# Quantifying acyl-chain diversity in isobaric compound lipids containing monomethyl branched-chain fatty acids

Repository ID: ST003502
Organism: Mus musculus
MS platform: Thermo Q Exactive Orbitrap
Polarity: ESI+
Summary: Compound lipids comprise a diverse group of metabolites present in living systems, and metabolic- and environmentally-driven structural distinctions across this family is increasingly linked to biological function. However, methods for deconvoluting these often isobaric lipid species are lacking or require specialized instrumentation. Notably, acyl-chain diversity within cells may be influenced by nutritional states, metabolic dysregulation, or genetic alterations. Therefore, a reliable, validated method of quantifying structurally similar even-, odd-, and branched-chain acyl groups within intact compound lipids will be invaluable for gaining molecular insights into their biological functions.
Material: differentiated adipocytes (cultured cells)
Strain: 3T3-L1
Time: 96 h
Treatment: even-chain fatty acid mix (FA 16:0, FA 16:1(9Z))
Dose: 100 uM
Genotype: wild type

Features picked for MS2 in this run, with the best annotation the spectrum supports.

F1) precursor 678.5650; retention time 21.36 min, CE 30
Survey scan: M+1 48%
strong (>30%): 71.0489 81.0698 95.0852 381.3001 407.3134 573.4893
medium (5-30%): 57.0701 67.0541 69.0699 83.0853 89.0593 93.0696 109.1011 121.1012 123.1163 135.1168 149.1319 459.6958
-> Composition C41H76NO6+; not identified further. Likely class: Glycerolipids.
Peaks: 573.4893: C40H63NO+•; 407.3134: C25H43O4+; 381.3001: C23H41O4+; 149.1319: C11H17+; 135.1168: C10H15+; 123.1163: C9H15+; 121.1012: C9H13+; 109.1011: C8H13+; 95.0852: C7H11+; 93.0696: C7H9+; 83.0853: C6H11+; 81.0698: C6H9+; 71.0489: C4H7O+; 69.0699: C5H9+; 67.0541: C5H7+; 57.0701: C4H9+

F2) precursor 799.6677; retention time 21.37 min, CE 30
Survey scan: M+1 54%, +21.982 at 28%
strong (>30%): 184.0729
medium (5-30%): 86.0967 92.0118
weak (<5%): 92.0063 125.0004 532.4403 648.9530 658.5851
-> Fragments are those of a sphingomyelin. Mass fits SM 41:2;O2, C46H91N2O6P, as [M+H]+.
Peaks: 184.0729: C5H15NO4P+; 86.0967: C5H12N+

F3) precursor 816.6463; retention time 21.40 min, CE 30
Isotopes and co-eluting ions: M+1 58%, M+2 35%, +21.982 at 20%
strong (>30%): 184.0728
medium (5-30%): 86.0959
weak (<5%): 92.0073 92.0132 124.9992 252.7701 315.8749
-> PC 38:1, C46H90NO8P, [M+H]+; phosphatidylcholine by its class-specific fragments.
Peaks: 184.0728: C5H15NO4P+; 86.0959: C5H12N+

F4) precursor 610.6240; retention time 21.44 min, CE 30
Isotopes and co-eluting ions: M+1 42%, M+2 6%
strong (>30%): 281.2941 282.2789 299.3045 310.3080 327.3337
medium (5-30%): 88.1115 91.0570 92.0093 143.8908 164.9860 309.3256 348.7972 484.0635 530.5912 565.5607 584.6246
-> No confident match or formula.

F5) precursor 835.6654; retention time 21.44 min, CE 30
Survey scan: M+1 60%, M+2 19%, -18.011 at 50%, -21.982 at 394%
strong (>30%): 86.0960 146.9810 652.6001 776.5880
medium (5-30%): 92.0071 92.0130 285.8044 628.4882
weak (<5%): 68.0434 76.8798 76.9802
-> [M+Na]+ of SM 42:2;O2, C47H93N2O6P.
Peaks: 146.9810: C2H5NaO4P+; 86.0960: C5H12N+

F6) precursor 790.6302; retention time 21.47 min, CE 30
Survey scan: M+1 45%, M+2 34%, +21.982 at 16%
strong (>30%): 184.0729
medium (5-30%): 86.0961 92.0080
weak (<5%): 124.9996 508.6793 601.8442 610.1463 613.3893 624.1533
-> Level 3: PC 36:0 | C44H88NO8P | [M+H]+. Sum composition; the individual chains are not resolved.
Peaks: 184.0729: C5H15NO4P+; 86.0961: C5H12N+

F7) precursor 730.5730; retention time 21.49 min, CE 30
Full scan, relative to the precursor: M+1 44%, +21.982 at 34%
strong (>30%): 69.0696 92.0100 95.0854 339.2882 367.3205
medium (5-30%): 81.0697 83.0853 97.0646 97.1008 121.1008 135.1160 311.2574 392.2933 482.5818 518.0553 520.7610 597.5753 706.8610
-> Composition C41H81NO7P+; not identified further. Likely class: Glycerophospholipids.
Peaks: 392.2933: C27H38NO+; 367.3205: C23H43O3+; 339.2882: C21H39O3+; 311.2574: C19H35O3+; 135.1160: C10H15+; 121.1008: C9H13+; 97.1008: C7H13+; 97.0646: C6H9O+; 95.0854: C7H11+; 83.0853: C6H11+; 81.0697: C6H9+; 69.0696: C5H9+

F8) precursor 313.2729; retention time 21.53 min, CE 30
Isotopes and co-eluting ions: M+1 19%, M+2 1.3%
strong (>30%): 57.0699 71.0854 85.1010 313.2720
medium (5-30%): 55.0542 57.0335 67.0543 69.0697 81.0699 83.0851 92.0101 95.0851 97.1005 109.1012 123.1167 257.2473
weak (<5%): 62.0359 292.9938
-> Composition C19H37O3+; not identified further. Likely class: Glycerolipids.
Peaks: 313.2720: C19H37O3+ precursor; 257.2473: C16H33O2+ (C3H4O lost); 123.1167: C9H15+; 109.1012: C8H13+; 97.1005: C7H13+; 95.0851: C7H11+; 85.1010: C6H13+; 83.0851: C6H11+; 81.0699: C6H9+; 71.0854: C5H11+; 69.0697: C5H9+; 67.0543: C5H7+; 57.0699: C4H9+; 57.0335: C3H5O+; 55.0542: C4H7+

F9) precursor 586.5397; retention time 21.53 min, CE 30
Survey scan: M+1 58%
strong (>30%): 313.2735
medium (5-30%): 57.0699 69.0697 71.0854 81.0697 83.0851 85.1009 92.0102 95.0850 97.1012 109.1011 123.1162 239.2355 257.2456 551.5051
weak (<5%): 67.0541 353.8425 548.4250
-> [M+NH4]+ of DG 16:0_16:0, C35H68O5 (rule-based lipid annotation).
Peaks: 313.2735: C19H37O3+; 239.2355: C16H31O+; 123.1162: C9H15+; 109.1011: C8H13+; 97.1012: C7H13+; 95.0850: C7H11+; 85.1009: C6H13+; 83.0851: C6H11+; 81.0697: C6H9+; 71.0854: C5H11+; 69.0697: C5H9+; 67.0541: C5H7+; 57.0699: C4H9+

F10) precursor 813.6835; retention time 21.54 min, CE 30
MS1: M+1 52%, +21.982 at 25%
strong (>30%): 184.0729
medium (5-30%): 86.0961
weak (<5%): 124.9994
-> [M+H]+ of SM 42:2;O2, C47H93N2O6P.
Peaks: 184.0729: C5H15NO4P+; 86.0961: C5H12N+

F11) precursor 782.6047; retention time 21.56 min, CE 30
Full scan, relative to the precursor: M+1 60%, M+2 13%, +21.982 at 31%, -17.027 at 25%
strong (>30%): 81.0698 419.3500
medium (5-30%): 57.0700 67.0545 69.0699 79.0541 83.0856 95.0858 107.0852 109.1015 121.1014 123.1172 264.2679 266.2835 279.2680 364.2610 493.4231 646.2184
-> Composition C45H85NO7P+; not identified further. Likely class: Glycerophospholipids.
Peaks: 493.4231: C31H57O4+; 419.3500: C27H47O3+; 364.2610: C18H39NO4P+; 279.2680: C19H35O+; 266.2835: C18H36N+; 264.2679: C18H34N+; 123.1172: C9H15+; 121.1014: C9H13+; 109.1015: C8H13+; 107.0852: C8H11+; 95.0858: C7H11+; 83.0856: C6H11+; 81.0698: C6H9+; 79.0541: C6H7+; 69.0699: C5H9+; 67.0545: C5H7+; 57.0700: C4H9+

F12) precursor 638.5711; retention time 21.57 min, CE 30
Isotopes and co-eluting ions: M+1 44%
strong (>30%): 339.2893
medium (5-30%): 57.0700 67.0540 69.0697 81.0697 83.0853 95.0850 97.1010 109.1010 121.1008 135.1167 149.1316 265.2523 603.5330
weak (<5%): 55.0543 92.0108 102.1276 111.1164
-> DG 18:1_18:1, C39H72O5, [M+NH4]+; diacylglycerol by its class-specific fragments.
Peaks: 603.5330: C39H71O4+ (H2O + NH3 lost); 339.2893: C21H39O3+; 265.2523: C18H33O+; 149.1316: C11H17+; 135.1167: C10H15+; 121.1008: C9H13+; 111.1164: C8H15+; 109.1010: C8H13+; 102.1276: C6H16N+; 97.1010: C7H13+; 95.0850: C7H11+; 83.0853: C6H11+; 81.0697: C6H9+; 69.0697: C5H9+; 67.0540: C5H7+; 57.0700: C4H9+; 55.0543: C4H7+

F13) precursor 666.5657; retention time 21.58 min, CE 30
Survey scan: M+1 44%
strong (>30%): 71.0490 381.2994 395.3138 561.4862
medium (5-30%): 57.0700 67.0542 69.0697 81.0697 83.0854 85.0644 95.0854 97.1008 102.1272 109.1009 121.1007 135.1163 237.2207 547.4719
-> Composition C40H76NO6+; not identified further. Likely class: Glycerolipids.
Peaks: 561.4862: C36H65O4+; 547.4719: C35H63O4+; 395.3138: C24H43O4+; 381.2994: C23H41O4+; 237.2207: C16H29O+; 135.1163: C10H15+; 121.1007: C9H13+; 109.1009: C8H13+; 97.1008: C7H13+; 95.0854: C7H11+; 85.0644: C5H9O+; 83.0854: C6H11+; 81.0697: C6H9+; 71.0490: C4H7O+; 69.0697: C5H9+; 67.0542: C5H7+; 57.0700: C4H9+

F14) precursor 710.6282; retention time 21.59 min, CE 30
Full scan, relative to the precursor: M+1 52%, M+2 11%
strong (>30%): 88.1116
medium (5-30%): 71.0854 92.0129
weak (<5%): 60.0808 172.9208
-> Level 4: C43H84NO6+.
Peaks: 71.0854: C5H11+

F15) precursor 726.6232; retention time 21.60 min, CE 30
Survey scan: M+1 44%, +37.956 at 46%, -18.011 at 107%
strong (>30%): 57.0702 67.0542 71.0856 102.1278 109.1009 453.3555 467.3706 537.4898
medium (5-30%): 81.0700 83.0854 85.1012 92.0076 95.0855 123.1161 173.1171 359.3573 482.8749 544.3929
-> Composition C43H84NO7+; not identified further. Likely class: Glycerolipids.
Peaks: 467.3706: C28H51O5+; 453.3555: C27H49O5+; 173.1171: C9H17O3+; 123.1161: C9H15+; 109.1009: C8H13+; 95.0855: C7H11+; 85.1012: C6H13+; 83.0854: C6H11+; 81.0700: C6H9+; 71.0856: C5H11+; 67.0542: C5H7+; 57.0702: C4H9+

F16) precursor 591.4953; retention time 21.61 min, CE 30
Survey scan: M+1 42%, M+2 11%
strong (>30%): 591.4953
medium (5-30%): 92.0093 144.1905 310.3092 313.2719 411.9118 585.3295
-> Tentative composition C35H68NaO5+.
Peaks: 591.4953: C35H68NaO5+ precursor; 313.2719: C19H37O3+

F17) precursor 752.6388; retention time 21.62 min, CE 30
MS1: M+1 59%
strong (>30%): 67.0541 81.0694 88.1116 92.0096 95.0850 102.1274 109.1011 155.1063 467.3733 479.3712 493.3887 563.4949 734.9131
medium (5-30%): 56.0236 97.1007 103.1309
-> Tentative composition C45H86NO7+.
Peaks: 493.3887: C30H53O5+; 479.3712: C29H51O5+; 467.3733: C28H51O5+; 155.1063: C9H15O2+; 109.1011: C8H13+; 102.1274: C6H16N+; 97.1007: C7H13+; 95.0850: C7H11+; 88.1116: C5H14N+; 81.0694: C6H9+; 67.0541: C5H7+

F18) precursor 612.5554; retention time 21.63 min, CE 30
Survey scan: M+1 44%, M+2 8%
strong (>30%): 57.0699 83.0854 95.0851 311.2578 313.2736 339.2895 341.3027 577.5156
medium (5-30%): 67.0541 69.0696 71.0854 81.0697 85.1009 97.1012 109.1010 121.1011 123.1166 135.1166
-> DG 34:1, C37H70O5, [M+NH4]+; diacylglycerol by its class-specific fragments. Sum composition; the individual chains are not resolved.
Peaks: 339.2895: C21H39O3+; 313.2736: C19H37O3+; 311.2578: C19H35O3+; 135.1166: C10H15+; 123.1166: C9H15+; 121.1011: C9H13+; 109.1010: C8H13+; 97.1012: C7H13+; 95.0851: C7H11+; 85.1009: C6H13+; 83.0854: C6H11+; 81.0697: C6H9+; 71.0854: C5H11+; 69.0696: C5H9+; 67.0541: C5H7+; 57.0699: C4H9+

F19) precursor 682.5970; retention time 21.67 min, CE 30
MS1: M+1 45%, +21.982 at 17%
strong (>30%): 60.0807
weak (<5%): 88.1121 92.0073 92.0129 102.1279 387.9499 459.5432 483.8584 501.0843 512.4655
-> Precursor ion composition C41H80NO6+; no structure assigned.

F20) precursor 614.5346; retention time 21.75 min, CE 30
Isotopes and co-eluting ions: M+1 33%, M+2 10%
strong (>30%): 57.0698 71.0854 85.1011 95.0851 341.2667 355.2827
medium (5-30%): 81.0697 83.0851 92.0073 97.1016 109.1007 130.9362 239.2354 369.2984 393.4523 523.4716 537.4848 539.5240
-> Tentative composition C36H72NO6+.
Peaks: 537.4848: C34H65O4+ (C2H7NO2 lost); 523.4716: C33H63O4+ (C3H9NO2 lost); 369.2984: C22H41O4+; 355.2827: C21H39O4+; 341.2667: C20H37O4+; 239.2354: C16H31O+; 109.1007: C8H13+; 97.1016: C7H13+; 95.0851: C7H11+; 85.1011: C6H13+; 83.0851: C6H11+; 81.0697: C6H9+; 71.0854: C5H11+; 57.0698: C4H9+

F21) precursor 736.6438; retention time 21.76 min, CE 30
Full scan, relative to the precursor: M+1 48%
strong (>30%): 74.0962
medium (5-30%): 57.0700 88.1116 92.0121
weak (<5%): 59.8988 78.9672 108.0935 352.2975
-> Tentative composition C45H86NO6+.
Peaks: 88.1116: C5H14N+; 74.0962: C4H12N+; 57.0700: C4H9+

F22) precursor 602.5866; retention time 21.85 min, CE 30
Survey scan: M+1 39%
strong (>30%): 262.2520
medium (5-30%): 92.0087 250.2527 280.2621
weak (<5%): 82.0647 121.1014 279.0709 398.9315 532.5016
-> Composition C40H76NO2+; not identified further. Likely class: Fatty Acyls.
Peaks: 280.2621: C18H34NO+; 262.2520: C18H32N+; 250.2527: C17H32N+

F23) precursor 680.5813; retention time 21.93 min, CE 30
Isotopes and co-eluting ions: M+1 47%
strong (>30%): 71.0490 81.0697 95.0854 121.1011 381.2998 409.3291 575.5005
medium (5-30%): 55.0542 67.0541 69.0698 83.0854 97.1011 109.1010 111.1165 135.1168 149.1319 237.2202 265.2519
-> Tentative composition C41H78NO6+.
Peaks: 575.5005: C37H67O4+; 409.3291: C25H45O4+; 381.2998: C23H41O4+; 265.2519: C18H33O+; 237.2202: C16H29O+; 149.1319: C11H17+; 135.1168: C10H15+; 121.1011: C9H13+; 111.1165: C8H15+; 109.1010: C8H13+; 97.1011: C7H13+; 95.0854: C7H11+; 83.0854: C6H11+; 81.0697: C6H9+; 71.0490: C4H7O+; 69.0698: C5H9+; 67.0541: C5H7+; 55.0542: C4H7+

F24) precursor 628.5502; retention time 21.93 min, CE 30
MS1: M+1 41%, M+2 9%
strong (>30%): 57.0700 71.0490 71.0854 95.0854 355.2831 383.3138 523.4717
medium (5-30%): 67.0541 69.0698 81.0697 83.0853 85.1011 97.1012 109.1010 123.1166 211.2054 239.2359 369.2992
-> C37H74NO6+; most likely C37H70O6 as [M+NH4]+. No structure assigned. Likely class: Glycerolipids.
Peaks: 523.4717: C33H63O4+; 383.3138: C23H43O4+; 369.2992: C22H41O4+; 355.2831: C21H39O4+; 239.2359: C16H31O+; 211.2054: C14H27O+; 123.1166: C9H15+; 109.1010: C8H13+; 97.1012: C7H13+; 95.0854: C7H11+; 85.1011: C6H13+; 83.0853: C6H11+; 81.0697: C6H9+; 71.0854: C5H11+; 71.0490: C4H7O+; 69.0698: C5H9+; 67.0541: C5H7+; 57.0700: C4H9+

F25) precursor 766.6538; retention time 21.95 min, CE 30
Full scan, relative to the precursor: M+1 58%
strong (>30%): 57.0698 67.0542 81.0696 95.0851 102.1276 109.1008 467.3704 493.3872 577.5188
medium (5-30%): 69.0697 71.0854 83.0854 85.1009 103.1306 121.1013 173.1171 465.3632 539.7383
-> Composition C46H88NO7+; not identified further. Likely class: Glycerolipids.
Peaks: 577.5188: C37H69O4+; 493.3872: C30H53O5+; 467.3704: C28H51O5+; 173.1171: C9H17O3+; 121.1013: C9H13+; 109.1008: C8H13+; 95.0851: C7H11+; 85.1009: C6H13+; 83.0854: C6H11+; 81.0696: C6H9+; 71.0854: C5H11+; 69.0697: C5H9+; 67.0542: C5H7+; 57.0698: C4H9+

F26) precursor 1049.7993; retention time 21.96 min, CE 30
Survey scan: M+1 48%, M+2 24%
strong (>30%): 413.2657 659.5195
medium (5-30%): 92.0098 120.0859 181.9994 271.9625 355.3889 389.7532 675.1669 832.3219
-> Unassigned.

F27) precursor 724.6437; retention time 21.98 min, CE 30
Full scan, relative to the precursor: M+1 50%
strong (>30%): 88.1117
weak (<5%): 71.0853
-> Level 4: C44H86NO6+.
Peaks: 71.0853: C5H11+

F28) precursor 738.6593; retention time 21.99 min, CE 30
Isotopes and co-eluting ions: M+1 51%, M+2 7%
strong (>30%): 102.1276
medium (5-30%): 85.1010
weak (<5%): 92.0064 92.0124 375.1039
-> Formula only (level 4): ion C45H88NO6+; adduct uncertain.
Peaks: 85.1010: C6H13+

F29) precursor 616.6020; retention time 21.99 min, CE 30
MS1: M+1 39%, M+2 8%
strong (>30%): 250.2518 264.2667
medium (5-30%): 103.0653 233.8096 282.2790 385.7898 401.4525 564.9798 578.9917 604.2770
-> ceramide; Cer 41:2;O2; C41H79NO3; [M+H-H2O]+. Only the total of carbons and double bonds is known.
Peaks: 282.2790: C18H36NO+; 250.2518: C17H32N+
